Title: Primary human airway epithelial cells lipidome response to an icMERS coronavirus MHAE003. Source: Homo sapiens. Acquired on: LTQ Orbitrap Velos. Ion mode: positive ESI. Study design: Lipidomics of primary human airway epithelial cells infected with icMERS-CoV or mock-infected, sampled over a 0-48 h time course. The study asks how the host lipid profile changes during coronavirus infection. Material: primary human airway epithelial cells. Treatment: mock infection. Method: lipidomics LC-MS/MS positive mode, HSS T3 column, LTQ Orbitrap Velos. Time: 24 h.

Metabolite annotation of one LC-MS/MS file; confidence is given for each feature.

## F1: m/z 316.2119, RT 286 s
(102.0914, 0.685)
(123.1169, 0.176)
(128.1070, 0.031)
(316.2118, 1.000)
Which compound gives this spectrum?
C16H30NO5+; most likely C16H29NO5 as [M+H]+. No structure assigned. Class: Fatty Acyls.
Assigned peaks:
316.2118: precursor
128.1070: C7H14NO+
123.1169: C9H15+
102.0914: C5H12NO+
Chance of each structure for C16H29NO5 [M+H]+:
COC(=O)CCC(=O)OCCN1C(C)(C)CC(O)CC1(C)C: 11%
CC1(C)CC(OC(=O)CCCC(=O)O)CC(C)(C)N1CCO (in silico): 3%
COC(=O)CCC(=O)OC1CC(C)(C)N(CCO)C(C)(C)C1 (in silico): 3%
not listed: 83%

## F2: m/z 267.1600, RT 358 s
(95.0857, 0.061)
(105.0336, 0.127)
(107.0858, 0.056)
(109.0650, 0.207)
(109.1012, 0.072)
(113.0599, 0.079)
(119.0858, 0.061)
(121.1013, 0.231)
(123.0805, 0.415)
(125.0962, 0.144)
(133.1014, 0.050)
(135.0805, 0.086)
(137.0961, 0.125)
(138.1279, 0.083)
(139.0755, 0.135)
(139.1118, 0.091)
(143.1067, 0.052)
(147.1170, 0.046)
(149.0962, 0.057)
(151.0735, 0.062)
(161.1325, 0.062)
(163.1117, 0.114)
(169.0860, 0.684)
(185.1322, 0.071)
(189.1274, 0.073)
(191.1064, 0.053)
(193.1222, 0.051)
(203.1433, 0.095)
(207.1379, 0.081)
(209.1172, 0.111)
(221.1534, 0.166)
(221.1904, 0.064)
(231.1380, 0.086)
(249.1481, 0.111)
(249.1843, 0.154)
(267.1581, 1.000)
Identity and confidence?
Composition C15H23O4+; not identified further.
Assigned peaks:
267.1581: precursor
249.1481: C15H21O3+ (loss of H2O)
231.1380: C15H19O2+ (loss of 2 H2O)
221.1534: C14H21O2+ (loss of CH2O2)
209.1172: C12H17O3+ (loss of C3H6O)
207.1379: C13H19O2+ (loss of C2H4O2)
203.1433: C14H19O+ (loss of CH2O2 + H2O)
193.1222: C12H17O2+ (loss of C3H6O2)
191.1064: C12H15O2+ (loss of C3H8O2)
189.1274: C13H17O+ (loss of C2H6O3)
185.1322: C14H17+ (loss of CH6O4)
169.0860: C9H13O3+ (loss of C6H10O)
163.1117: C11H15O+
161.1325: C12H17+
149.0962: C10H13O+
147.1170: C11H15+
143.1067: C8H15O2+
139.1118: C9H15O+
139.0755: C8H11O2+
137.0961: C9H13O+
135.0805: C9H11O+
133.1014: C10H13+
125.0962: C8H13O+
123.0805: C8H11O+
121.1013: C9H13+
119.0858: C9H11+
113.0599: C6H9O2+
109.1012: C8H13+
109.0650: C7H9O+
107.0858: C8H11+
105.0336: C7H5O+
95.0857: C7H11+

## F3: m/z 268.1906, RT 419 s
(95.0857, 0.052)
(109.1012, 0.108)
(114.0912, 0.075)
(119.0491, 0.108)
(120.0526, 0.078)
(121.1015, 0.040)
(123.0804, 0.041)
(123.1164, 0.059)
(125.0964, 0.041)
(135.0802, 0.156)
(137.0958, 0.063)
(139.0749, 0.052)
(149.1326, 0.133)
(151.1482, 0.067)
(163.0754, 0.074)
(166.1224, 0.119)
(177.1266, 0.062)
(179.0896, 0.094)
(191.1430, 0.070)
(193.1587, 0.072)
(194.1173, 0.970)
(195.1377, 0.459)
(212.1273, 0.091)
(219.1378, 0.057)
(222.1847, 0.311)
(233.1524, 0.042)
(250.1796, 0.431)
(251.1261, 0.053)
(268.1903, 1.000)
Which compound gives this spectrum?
C15H26NO3+; most likely C15H25NO3 as [M+H]+. No structure assigned.
Assigned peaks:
268.1903: precursor
250.1796: C15H24NO2+ (loss of H2O)
233.1524: C15H21O2+ (loss of H2O + NH3)
222.1847: C14H24NO+ (loss of CH2O2)
219.1378: C14H19O2+ (loss of CH7NO)
212.1273: C11H18NO3+ (loss of C4H8)
195.1377: C12H19O2+ (loss of C3H7NO)
194.1173: C11H16NO2+ (loss of C4H10O)
193.1587: C13H21O+ (loss of C2H5NO2)
191.1430: C13H19O+ (loss of C2H7NO2)
177.1266: C12H17O+ (loss of C3H9NO2)
166.1224: C10H16NO+
151.1482: C11H19+
149.1326: C11H17+
139.0749: C8H11O2+
137.0958: C9H13O+
135.0802: C9H11O+
125.0964: C8H13O+
123.1164: C9H15+
123.0804: C8H11O+
121.1015: C9H13+
119.0491: C8H7O+
114.0912: C6H12NO+
109.1012: C8H13+
95.0857: C7H11+

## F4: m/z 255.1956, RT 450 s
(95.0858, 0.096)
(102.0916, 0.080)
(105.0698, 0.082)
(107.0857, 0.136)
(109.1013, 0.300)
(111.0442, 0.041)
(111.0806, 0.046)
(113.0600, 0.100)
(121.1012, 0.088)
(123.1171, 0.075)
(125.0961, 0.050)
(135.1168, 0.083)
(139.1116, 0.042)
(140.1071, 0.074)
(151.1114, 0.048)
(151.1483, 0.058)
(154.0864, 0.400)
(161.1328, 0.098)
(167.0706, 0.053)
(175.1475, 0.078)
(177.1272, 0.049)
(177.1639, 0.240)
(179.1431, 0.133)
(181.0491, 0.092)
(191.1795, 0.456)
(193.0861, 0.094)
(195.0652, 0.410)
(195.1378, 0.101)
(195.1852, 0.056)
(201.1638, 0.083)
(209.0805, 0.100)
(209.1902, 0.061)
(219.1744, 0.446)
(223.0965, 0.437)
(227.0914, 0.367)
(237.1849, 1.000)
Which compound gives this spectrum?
Composition C15H27O3+; not identified further.
Assigned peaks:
237.1849: C15H25O2+ (loss of H2O)
219.1744: C15H23O+ (loss of 2 H2O)
209.1902: C14H25O+ (loss of CH2O2)
201.1638: C15H21+ (loss of 3 H2O)
195.1378: C12H19O2+ (loss of C3H8O)
191.1795: C14H23+ (loss of CH2O2 + H2O)
179.1431: C12H19O+ (loss of C3H8O2)
177.1639: C13H21+ (loss of C2H6O3)
177.1272: C12H17O+ (loss of C3H10O2)
175.1475: C13H19+ (loss of C2H8O3)
161.1328: C12H17+ (loss of C3H10O3)
151.1483: C11H19+
151.1114: C10H15O+
139.1116: C9H15O+
135.1168: C10H15+
125.0961: C8H13O+
123.1171: C9H15+
121.1012: C9H13+
113.0600: C6H9O2+
111.0806: C7H11O+
111.0442: C6H7O2+
109.1013: C8H13+
107.0857: C8H11+
105.0698: C8H9+
95.0858: C7H11+

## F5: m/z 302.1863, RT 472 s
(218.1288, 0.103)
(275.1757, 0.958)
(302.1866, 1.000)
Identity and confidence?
C17H24N3O2+; most likely C17H23N3O2 as [M+H]+. No structure assigned.
Assigned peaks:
302.1866: precursor
275.1757: C16H23N2O2+ (loss of HCN)
218.1288: C12H16N3O+ (loss of C5H8O)

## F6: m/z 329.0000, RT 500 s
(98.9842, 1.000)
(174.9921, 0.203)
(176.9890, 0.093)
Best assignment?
C10H14KN2O4S2+; most likely C10H14N2O4S2 as [M+K]+. No structure assigned.
Assigned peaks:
176.9890: C6H6KN2S+
98.9842: C2H4KO2+

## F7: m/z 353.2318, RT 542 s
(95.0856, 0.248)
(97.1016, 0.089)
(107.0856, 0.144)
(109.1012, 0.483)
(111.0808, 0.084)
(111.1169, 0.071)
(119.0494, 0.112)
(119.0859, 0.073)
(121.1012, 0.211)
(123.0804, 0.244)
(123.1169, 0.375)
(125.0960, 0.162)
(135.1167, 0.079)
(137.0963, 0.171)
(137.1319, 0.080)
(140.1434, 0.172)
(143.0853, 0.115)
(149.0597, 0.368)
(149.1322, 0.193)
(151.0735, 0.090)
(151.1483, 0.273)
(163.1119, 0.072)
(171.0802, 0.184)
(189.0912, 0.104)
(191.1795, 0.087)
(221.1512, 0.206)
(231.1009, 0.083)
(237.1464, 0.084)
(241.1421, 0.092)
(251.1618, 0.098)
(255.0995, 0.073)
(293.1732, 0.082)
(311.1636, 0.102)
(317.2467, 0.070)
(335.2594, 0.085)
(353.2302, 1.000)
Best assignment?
Composition C20H33O5+; not identified further.
Assigned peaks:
353.2302: precursor
293.1732: C17H25O4+ (loss of C3H8O)
241.1421: C13H21O4+
191.1795: C14H23+
189.0912: C12H13O2+
171.0802: C12H11O+
163.1119: C11H15O+
151.1483: C11H19+
149.1322: C11H17+
149.0597: C9H9O2+
143.0853: C11H11+
137.1319: C10H17+
137.0963: C9H13O+
135.1167: C10H15+
125.0960: C8H13O+
123.1169: C9H15+
123.0804: C8H11O+
121.1012: C9H13+
119.0859: C9H11+
119.0494: C8H7O+
111.1169: C8H15+
111.0808: C7H11O+
109.1012: C8H13+
107.0856: C8H11+
97.1016: C7H13+
95.0856: C7H11+

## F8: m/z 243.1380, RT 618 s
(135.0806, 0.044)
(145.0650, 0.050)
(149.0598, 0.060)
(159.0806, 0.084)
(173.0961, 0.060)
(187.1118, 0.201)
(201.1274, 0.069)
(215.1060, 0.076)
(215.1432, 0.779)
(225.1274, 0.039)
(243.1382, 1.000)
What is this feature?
Composition C16H19O2+; not identified further.
Assigned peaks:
243.1382: precursor
225.1274: C16H17O+ (loss of H2O)
215.1432: C15H19O+ (loss of CO)
215.1060: C14H15O2+ (loss of C2H4)
201.1274: C14H17O+ (loss of C2H2O)
187.1118: C13H15O+ (loss of C3H4O)
173.0961: C12H13O+ (loss of C4H6O)
159.0806: C11H11O+ (loss of C5H8O)
149.0598: C9H9O2+ (loss of C7H10)
145.0650: C10H9O+ (loss of C6H10O)
135.0806: C9H11O+

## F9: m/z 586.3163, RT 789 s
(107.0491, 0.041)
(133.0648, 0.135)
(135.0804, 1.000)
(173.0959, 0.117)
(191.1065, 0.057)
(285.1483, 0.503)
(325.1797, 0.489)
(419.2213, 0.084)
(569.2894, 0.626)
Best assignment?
Composition C36H44NO6+; not identified further. Class: Benzene and substituted derivatives.
Assigned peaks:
569.2894: C36H41O6+ (loss of NH3)
419.2213: C27H31O4+
325.1797: C21H25O3+
285.1483: C18H21O3+
191.1065: C12H15O2+
173.0959: C12H13O+
135.0804: C9H11O+
133.0648: C9H9O+
107.0491: C7H7O+

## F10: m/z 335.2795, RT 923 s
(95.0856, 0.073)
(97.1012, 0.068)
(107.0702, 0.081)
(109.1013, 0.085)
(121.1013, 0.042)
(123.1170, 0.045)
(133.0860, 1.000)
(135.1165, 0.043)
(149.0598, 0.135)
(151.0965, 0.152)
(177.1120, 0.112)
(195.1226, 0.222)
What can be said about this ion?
C18H39O5+; most likely C18H38O5 as [M+H]+. No structure assigned. Class: Organooxygen compounds.
Assigned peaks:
195.1226: C8H19O5+
151.0965: C6H15O4+
135.1165: C10H15+
123.1170: C9H15+
121.1013: C9H13+
109.1013: C8H13+
107.0702: C4H11O3+
97.1012: C7H13+
95.0856: C7H11+
Chance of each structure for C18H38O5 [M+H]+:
2-[2-[2-(2-decoxyethoxy)ethoxy]ethoxy]ethanol, CCCCCCCCCCOCCOCCOCCOCCO: 43%
not listed: 57%

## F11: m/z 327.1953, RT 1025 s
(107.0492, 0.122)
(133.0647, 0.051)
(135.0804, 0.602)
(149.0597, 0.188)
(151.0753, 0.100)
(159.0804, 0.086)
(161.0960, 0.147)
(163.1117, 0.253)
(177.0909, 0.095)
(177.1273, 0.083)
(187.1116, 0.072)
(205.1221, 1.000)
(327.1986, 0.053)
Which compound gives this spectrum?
Composition C21H27O3+; not identified further.
Assigned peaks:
327.1986: precursor
205.1221: C13H17O2+
187.1116: C13H15O+
177.1273: C12H17O+
177.0909: C11H13O2+
163.1117: C11H15O+
161.0960: C11H13O+
159.0804: C11H11O+
151.0753: C9H11O2+
149.0597: C9H9O2+
135.0804: C9H11O+
133.0647: C9H9O+
107.0492: C7H7O+

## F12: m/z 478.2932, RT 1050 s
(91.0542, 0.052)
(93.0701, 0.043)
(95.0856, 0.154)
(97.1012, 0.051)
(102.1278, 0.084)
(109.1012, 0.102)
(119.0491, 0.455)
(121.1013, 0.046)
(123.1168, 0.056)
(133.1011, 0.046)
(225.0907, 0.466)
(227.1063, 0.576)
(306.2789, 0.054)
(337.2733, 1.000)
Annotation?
lysophosphatidylethanolamine; LPE 18:2; C23H44NO7P; [M+H]+.
Assigned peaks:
337.2733: C21H37O3+
306.2789: C20H36NO+
227.1063: C15H15O2+
225.0907: C15H13O2+
133.1011: C10H13+
123.1168: C9H15+
121.1013: C9H13+
119.0491: C8H7O+
109.1012: C8H13+
102.1278: C6H16N+
97.1012: C7H13+
95.0856: C7H11+
93.0701: C7H9+
91.0542: C7H7+

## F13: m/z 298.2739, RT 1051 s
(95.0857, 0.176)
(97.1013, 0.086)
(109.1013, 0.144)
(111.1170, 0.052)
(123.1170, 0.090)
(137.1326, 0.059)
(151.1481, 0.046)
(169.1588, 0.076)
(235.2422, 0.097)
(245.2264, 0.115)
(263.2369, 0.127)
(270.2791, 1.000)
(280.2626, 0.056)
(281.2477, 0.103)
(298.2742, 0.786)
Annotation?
Composition C18H36NO2+; not identified further.
Assigned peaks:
298.2742: precursor
281.2477: C18H33O2+ (loss of NH3)
280.2626: C18H34NO+ (loss of H2O)
270.2791: C17H36NO+ (loss of CO)
263.2369: C18H31O+ (loss of H2O + NH3)
245.2264: C18H29+ (loss of 2 H2O + NH3)
235.2422: C17H31+ (loss of CH5NO2)
169.1588: C11H21O+
151.1481: C11H19+
137.1326: C10H17+
123.1170: C9H15+
111.1170: C8H15+
109.1013: C8H13+
97.1013: C7H13+
95.0857: C7H11+

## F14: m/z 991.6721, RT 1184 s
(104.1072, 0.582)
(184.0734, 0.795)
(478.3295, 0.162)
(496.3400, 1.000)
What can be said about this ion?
Composition C48H101N2O14P2+; not identified further. Class: Glycerophospholipids.
Assigned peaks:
184.0734: C5H15NO4P+
104.1072: C5H14NO+

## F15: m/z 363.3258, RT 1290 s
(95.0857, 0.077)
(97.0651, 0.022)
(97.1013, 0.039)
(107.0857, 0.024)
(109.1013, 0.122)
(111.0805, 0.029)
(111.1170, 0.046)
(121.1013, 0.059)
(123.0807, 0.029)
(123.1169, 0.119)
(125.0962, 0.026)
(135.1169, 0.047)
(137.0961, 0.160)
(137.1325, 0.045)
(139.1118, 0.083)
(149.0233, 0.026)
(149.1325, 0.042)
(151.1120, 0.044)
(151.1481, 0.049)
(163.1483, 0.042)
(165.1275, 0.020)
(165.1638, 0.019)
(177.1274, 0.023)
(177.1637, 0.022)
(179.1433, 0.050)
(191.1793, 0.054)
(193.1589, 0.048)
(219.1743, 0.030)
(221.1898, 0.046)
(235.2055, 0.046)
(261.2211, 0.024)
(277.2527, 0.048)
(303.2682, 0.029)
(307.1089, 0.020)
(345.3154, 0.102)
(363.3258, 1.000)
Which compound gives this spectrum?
Best ion formula, uncertain: C24H43O2+.
Assigned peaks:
363.3258: precursor
345.3154: C24H41O+ (loss of H2O)
303.2682: C21H35O+ (loss of C3H8O)
277.2527: C19H33O+ (loss of C5H10O)
261.2211: C18H29O+
235.2055: C16H27O+
221.1898: C15H25O+
219.1743: C15H23O+
193.1589: C13H21O+
191.1793: C14H23+
179.1433: C12H19O+
177.1637: C13H21+
177.1274: C12H17O+
165.1638: C12H21+
165.1275: C11H17O+
163.1483: C12H19+
151.1481: C11H19+
151.1120: C10H15O+
149.1325: C11H17+
139.1118: C9H15O+
137.1325: C10H17+
137.0961: C9H13O+
135.1169: C10H15+
125.0962: C8H13O+
123.1169: C9H15+
123.0807: C8H11O+
121.1013: C9H13+
111.1170: C8H15+
111.0805: C7H11O+
109.1013: C8H13+
107.0857: C8H11+
97.1013: C7H13+
97.0651: C6H9O+
95.0857: C7H11+

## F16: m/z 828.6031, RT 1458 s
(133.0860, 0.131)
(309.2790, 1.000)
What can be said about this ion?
C42H86NO14+; most likely C42H82O14 as [M+NH4]+. No structure assigned.
Assigned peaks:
309.2790: C20H37O2+
133.0860: C6H13O3+
Chance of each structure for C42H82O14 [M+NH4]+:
CCCCCCCCC=CCCCCCCCC(=O)OCCOCCOCCOCCOCCOCCOCCOCCOCCOCCOCCOCCO: 49%
CCCCCCCCC=CCCCCCCCC(=O)C(O)COCCOCCOCCOCCOCCOCCOCCOCCOCCOCCOCCO: 13%
not listed: 38%

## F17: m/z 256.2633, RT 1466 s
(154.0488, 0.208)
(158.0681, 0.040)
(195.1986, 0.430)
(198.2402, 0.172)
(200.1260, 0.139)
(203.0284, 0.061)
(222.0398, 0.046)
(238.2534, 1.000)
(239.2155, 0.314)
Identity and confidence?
Composition C16H34NO+; not identified further.
Assigned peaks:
238.2534: C16H32N+ (loss of H2O)

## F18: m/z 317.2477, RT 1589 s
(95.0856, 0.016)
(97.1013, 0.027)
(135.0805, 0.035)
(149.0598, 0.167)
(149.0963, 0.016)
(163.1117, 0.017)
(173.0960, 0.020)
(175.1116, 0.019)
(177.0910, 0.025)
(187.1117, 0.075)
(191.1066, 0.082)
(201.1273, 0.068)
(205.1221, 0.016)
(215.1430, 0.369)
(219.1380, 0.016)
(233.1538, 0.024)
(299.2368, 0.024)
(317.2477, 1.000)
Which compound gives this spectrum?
C21H33O2+; most likely C21H32O2 as [M+H]+. No structure assigned.
Assigned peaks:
317.2477: precursor
299.2368: C21H31O+ (loss of H2O)
233.1538: C15H21O2+ (loss of C6H12)
219.1380: C14H19O2+ (loss of C7H14)
215.1430: C15H19O+
205.1221: C13H17O2+
201.1273: C14H17O+
191.1066: C12H15O2+
187.1117: C13H15O+
177.0910: C11H13O2+
175.1116: C12H15O+
173.0960: C12H13O+
163.1117: C11H15O+
149.0963: C10H13O+
149.0598: C9H9O2+
135.0805: C9H11O+
97.1013: C7H13+
95.0856: C7H11+
